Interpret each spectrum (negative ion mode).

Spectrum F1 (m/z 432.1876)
59.0139[887] [C2H3O2-]
61.9883[999]
71.0139[312] [C3H3O2-]
73.0295[40] [C3H5O2-]
85.0295[97] [C4H5O2-]
89.0246[250] [C3H5O3-]
101.0244[181] [C4H5O3-]
113.0246[103] [C5H5O3-]
119.0351[125] [C4H7O4-]
161.0462[72] [C6H9O5-]
179.0566[43] [C6H11O6-]
Interpretation: Ion formula probably C19H30NO10-. CE 27.5.

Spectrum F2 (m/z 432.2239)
59.0138[999] [C2H3O2-]
71.0139[461] [C3H3O2-]
72.0170[53]
73.0294[176] [C3H5O2-]
73.8912[44]
85.0296[135] [C4H5O2-]
89.0244[252] [C3H5O3-]
101.0244[335] [C4H5O3-]
113.0246[139] [C5H5O3-]
119.0350[79] [C4H7O4-]
125.0247[60] [C6H5O3-]
134.0255[67] [C7H4NO2-]
161.0456[98] [C6H9O5-]
162.0574[67]
270.0408[88]
372.2181[163]
389.2176[130] [C19H33O8- (loss of HNCO)]
Interpretation: Composition C20H34NO9-; not identified further. CE 27.5.

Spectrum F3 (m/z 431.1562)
57.0345[89] [C3H5O-]
59.0138[834] [C2H3O2-]
61.9883[176]
69.0512[71]
71.0139[629] [C3H3O2-]
73.0295[222] [C3H5O2-]
83.0142[31] [C4H3O2-]
85.0296[141] [C4H5O2-]
87.0088[37] [C3H3O3-]
89.0245[801] [C3H5O3-]
93.0347[37]
95.0139[26] [C5H3O2-]
97.0297[42] [C5H5O2-]
99.0089[259] [C4H3O3-]
99.0453[51]
101.0245[430] [C4H5O3-]
113.0247[189] [C5H5O3-]
119.0355[92] [C4H7O4-]
119.0504[211] [C8H7O-]
125.0248[129] [C6H5O3-]
131.0351[125] [C5H7O4-]
135.0450[32]
137.0248[73]
138.0561[51]
143.0348[27] [C6H7O4-]
149.0457[329] [C5H9O5-]
152.0120[29]
161.0458[127] [C6H9O5-]
179.0552[41]
191.0562[119] [C7H11O6-]
233.0666[48] [C9H13O7-]
299.1136[172] [C14H19O7-]
431.1568[999] [C19H27O11- precursor]
Interpretation: osmanthuside H, C19H28O11, [M-H]-, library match (level 2). SMILES c1(O)ccc(CCOC2OC(COC3OCC(O)(CO)C3O)C(O)C(O)C2O)cc1 No standard was run, so an isomer is possible. (Organic oxygen compounds > Organooxygen compounds). CE 27.5.

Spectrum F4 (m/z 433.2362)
78.9591[555] [O3P-]
96.9696[59] [H2O4P-]
121.0296[42] [C7H5O2-]
152.9960[999] [C3H6O5P-]
171.0064[40] [C3H8O6P-]
213.0558[165] [C13H9O3-]
433.2357[65] [C21H38O7P- precursor]
Interpretation: Ion C21H38O7P-, likely [M-H]- of C21H39O7P; structure open. Likely class: Glycerophospholipids. CE 27.5.

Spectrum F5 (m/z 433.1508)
59.0139[869] [C2H3O2-]
61.9883[141]
71.0139[111] [C3H3O2-]
89.0245[50] [C3H5O3-]
95.0140[153] [C5H3O2-]
101.0245[106] [C4H5O3-]
113.0246[53] [C5H5O3-]
123.0089[144]
124.0171[57]
138.0323[109] [C7H6O3-•]
139.0038[139]
139.0402[60] [C7H7O3-]
152.0117[62]
153.0191[48] [C7H5O4-]
162.0321[54]
166.0271[86]
167.0353[51] [C8H7O4-]
177.0197[53] [C9H5O4-]
177.0558[54] [C10H9O3-]
178.0271[135] [C9H6O4-•]
181.0504[62] [C9H9O4-]
191.0351[59] [C10H7O4-]
192.0428[57]
193.0509[171] [C10H9O4-]
197.1176[44] [C11H17O3-]
207.0662[67] [C11H11O4-]
218.0583[59]
301.1671[56]
343.0826[62] [C18H15O7- (loss of C4H10O2)]
358.1056[143] [C19H18O7-•]
373.1303[456] [C20H21O7- (loss of C2H4O2)]
374.1351[48]
403.1020[104]
403.1482[165]
418.1274[195] [C21H22O9-•]
433.1513[999] [C22H25O9- precursor]
Interpretation: Composition C22H25O9-; not identified further. CE 27.5.

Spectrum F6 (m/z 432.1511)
59.0138[107] [C2H3O2-]
61.9883[34]
71.0139[80] [C3H3O2-]
89.0245[114] [C3H5O3-]
101.0246[36]
123.0328[93]
125.0246[50] [C6H5O3-]
138.0562[999] [C7H8NO2-]
139.0598[39]
233.0670[46] [C9H13O7-]
293.0880[41] [C11H17O9-]
432.1527[159] [C18H26NO11- precursor]
Interpretation: Ion C18H26NO11-, likely [M-H]- of C18H27NO11; structure open. CE 27.5.

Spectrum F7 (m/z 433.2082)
59.0139[999] [C2H3O2-]
61.9884[347]
71.0139[538] [C3H3O2-]
73.0296[182] [C3H5O2-]
83.0141[41] [C4H3O2-]
85.0297[144] [C4H5O2-]
87.0090[31]
89.0245[762] [C3H5O3-]
99.0090[236] [C4H3O3-]
101.0245[382] [C4H5O3-]
113.0246[164] [C5H5O3-]
119.0351[128] [C4H7O4-]
125.0247[36]
131.0352[107] [C5H7O4-]
143.0353[39]
149.0456[360] [C5H9O5-]
161.0461[44] [C6H9O5-]
179.0568[48] [C6H11O6-]
191.0566[111] [C7H11O6-]
301.1652[55] [C15H25O6-]
433.2026[70]
Interpretation: Composition C20H33O10-; not identified further. CE 27.5.

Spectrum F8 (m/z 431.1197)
57.0345[791] [C3H5O-]
59.0139[146] [C2H3O2-]
71.0139[85] [C3H3O2-]
85.0295[40] [C4H5O2-]
89.0247[64]
97.0297[144] [C5H5O2-]
99.0453[449] [C5H7O2-]
101.0246[171] [C4H5O3-]
125.0246[999] [C6H5O3-]
126.0282[34]
138.0199[218]
138.0560[94]
161.0457[52] [C6H9O5-]
162.0563[220]
270.1141[156]
372.2173[50]
Interpretation: Level 3: C18H24O12 | [M-H]- | Licoagroside B or isomer | Cc1occc(=O)c1OC1OC(COC(=O)CC(C)(O)CC(=O)O)C(O)C(O)C1O. Compound class: Saccharolipids. CE 27.5.

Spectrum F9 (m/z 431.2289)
59.0139[999] [C2H3O2-]
71.0139[60] [C3H3O2-]
89.0245[48] [C3H5O3-]
101.0245[40] [C4H5O3-]
119.0351[33]
257.0819[48]
Interpretation: Composition C21H35O9-; not identified further. CE 27.5.

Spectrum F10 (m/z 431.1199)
59.0139[88] [C2H3O2-]
71.0139[82] [C3H3O2-]
89.0246[35]
93.0347[620] [C6H5O-]
99.0090[34]
101.0246[38]
113.0247[31]
137.0246[999] [C7H5O3-]
161.0458[35]
431.1197[740] [C18H23O12- precursor]
Interpretation: Ion C18H23O12-, likely [M-H]- of C18H24O12; structure open. CE 27.5.
Chance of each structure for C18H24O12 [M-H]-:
  0.06 O=C(OC1OC(COC2OCC(O)C(O)C2O)C(O)C(O)C1O)c1ccc(O)cc1 (in silico)
  0.04 O=C(O)c1ccc(OC2OC(COC3OCC(O)(CO)C3O)C(O)C(O)C2O)cc1
  0.04 Apiosylglucosyl 4-hydroxybenzoate, O=C(OC1OC(COC2OCC(O)(CO)C2O)C(O)C(O)C1O)c1ccc(O)cc1
  0.03 O=C(O)c1ccc(OC2OC(COC3OCC(O)C(O)C3O)C(O)C(O)C2O)cc1 (in silico)
  0.83 none of these

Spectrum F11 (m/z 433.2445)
55.0188[45] [C3H3O-]
57.0345[42] [C3H5O-]
59.0139[999] [C2H3O2-]
71.0139[595] [C3H3O2-]
73.0295[123] [C3H5O2-]
83.0139[59] [C4H3O2-]
85.0296[229] [C4H5O2-]
89.0245[420] [C3H5O3-]
95.0140[38] [C5H3O2-]
99.0090[31] [C4H3O3-]
101.0245[383] [C4H5O3-]
113.0246[265] [C5H5O3-]
119.0351[190] [C4H7O4-]
143.0351[42] [C6H7O4-]
161.0457[170] [C6H9O5-]
179.0565[76]
255.0304[47]
271.0246[111]
271.1914[90] [C15H27O4-]
300.0279[178]
301.0349[52]
433.2457[392] [C21H37O9- precursor]
Interpretation: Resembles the [M-H]- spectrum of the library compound (CC(O)C=CC1C(C)C(OC2OC(CO)C(O)C(O)C2O)C(O)CC1(C)C, m/z 389.2181); the precursor differs by +C2H4O. So [M-H]- of C21H38O9. Treat the relationship as a lead only. CE 27.5.

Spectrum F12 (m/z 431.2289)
59.0139[999] [C2H3O2-]
71.0139[60] [C3H3O2-]
89.0245[48] [C3H5O3-]
101.0245[40] [C4H5O3-]
119.0351[33]
257.0819[48]
Interpretation: Composition C21H35O9-; not identified further. CE 27.5.

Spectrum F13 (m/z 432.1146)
59.0138[53] [C2H3O2-]
71.0139[38]
89.0244[46] [C3H5O3-]
108.0218[110] [C6H4O2-•]
123.0328[34]
125.0245[31]
138.0199[999] [C6H4NO3-]
138.0562[360] [C7H8NO2-]
162.0562[404] [C9H8NO2-]
270.1137[280]
372.2184[230]
Interpretation: Ion C17H22NO12-, likely [M-H]- of C17H23NO12; structure open. CE 27.5.
Chance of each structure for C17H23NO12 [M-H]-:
  0.10 O=[N+]([O-])c1ccc(OC2OC(COC3OCC(O)(CO)C3O)C(O)C(O)C2O)cc1 (in silico)
  0.04 O=[N+]([O-])c1ccc(OC2OC(COC3OCC(O)C(O)C3O)C(O)C(O)C2O)cc1
  0.86 none of these

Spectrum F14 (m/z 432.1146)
59.0138[116] [C2H3O2-]
71.0139[83] [C3H3O2-]
89.0245[110] [C3H5O3-]
101.0245[35]
108.0217[111] [C6H4O2-•]
123.0328[92]
125.0244[51] [C6H5O3-]
138.0199[999] [C6H4NO3-]
138.0562[970] [C7H8NO2-]
139.0601[36]
162.0563[719] [C9H8NO2-]
233.0671[44] [C9H13O7-]
270.1138[456]
271.1171[43]
293.0885[32]
372.2180[299]
Interpretation: Ion C17H22NO12-, likely [M-H]- of C17H23NO12; structure open. CE 27.5.
Chance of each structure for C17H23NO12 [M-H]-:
  0.10 O=[N+]([O-])c1ccc(OC2OC(COC3OCC(O)(CO)C3O)C(O)C(O)C2O)cc1 (in silico)
  0.04 O=[N+]([O-])c1ccc(OC2OC(COC3OCC(O)C(O)C3O)C(O)C(O)C2O)cc1
  0.86 none of these

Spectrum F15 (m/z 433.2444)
59.0138[999] [C2H3O2-]
71.0139[334] [C3H3O2-]
73.0295[91] [C3H5O2-]
85.0295[120] [C4H5O2-]
87.0089[35]
89.0245[185] [C3H5O3-]
101.0245[225] [C4H5O3-]
113.0246[140] [C5H5O3-]
119.0352[83] [C4H7O4-]
159.0663[45] [C7H11O4-]
161.0457[166] [C6H9O5-]
179.0561[46] [C6H11O6-]
301.0349[49]
373.2236[73] [C19H33O7- (loss of C2H4O2)]
433.2459[145] [C21H37O9- precursor]
Interpretation: Ion C21H37O9-, likely [M-H]- of C21H38O9; structure open. CE 27.5.

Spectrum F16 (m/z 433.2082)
59.0139[999] [C2H3O2-]
71.0139[176] [C3H3O2-]
73.0296[53] [C3H5O2-]
85.0296[55] [C4H5O2-]
89.0245[165] [C3H5O3-]
101.0245[137] [C4H5O3-]
113.0247[91] [C5H5O3-]
119.0351[82] [C4H7O4-]
161.0455[44] [C6H9O5-]
Interpretation: Composition C20H33O10-; not identified further. CE 27.5.

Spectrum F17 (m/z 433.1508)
59.0139[352] [C2H3O2-]
71.0138[113] [C3H3O2-]
89.0245[69] [C3H5O3-]
95.0141[43] [C5H3O2-]
101.0246[72] [C4H5O3-]
107.0503[36] [C7H7O-]
113.0247[51] [C5H5O3-]
123.0089[83]
124.0169[87] [C6H4O3-•]
135.0453[51] [C8H7O2-]
137.0245[37] [C7H5O3-]
138.0323[144] [C7H6O3-•]
139.0039[170]
139.0403[94] [C7H7O3-]
145.0299[42] [C9H5O2-]
147.0453[40] [C9H7O2-]
162.0322[72]
163.0402[64] [C9H7O3-]
166.0272[68]
177.0562[79] [C10H9O3-]
189.0200[48]
191.0352[41] [C10H7O4-]
193.0510[47] [C10H9O4-]
203.0355[72] [C11H7O4-]
204.0428[58]
218.0588[125] [C12H10O4-•]
343.0828[110] [C18H15O7- (loss of C4H10O2)]
355.0822[66] [C19H15O7- (loss of C3H10O2)]
358.1065[219] [C19H18O7-•]
373.1297[781] [C20H21O7- (loss of C2H4O2)]
374.1332[97]
385.1317[60]
403.1020[109]
403.1488[145]
418.1280[138] [C21H22O9-•]
433.1511[999] [C22H25O9- precursor]
Interpretation: Composition C22H25O9-; not identified further. CE 27.5.

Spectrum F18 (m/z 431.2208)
78.9591[550] [O3P-]
96.9697[65] [H2O4P-]
152.9960[999] [C3H6O5P-]
171.0066[37]
431.2210[40] [C21H36O7P- precursor]
Interpretation: Lipid LPA 18:3 (C21H37O7P, [M-H]-); chains and positions are not fixed. CE 27.5.

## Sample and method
Source given for the study: Aconitum carmichaelii
Instrument: Q Exactive
Data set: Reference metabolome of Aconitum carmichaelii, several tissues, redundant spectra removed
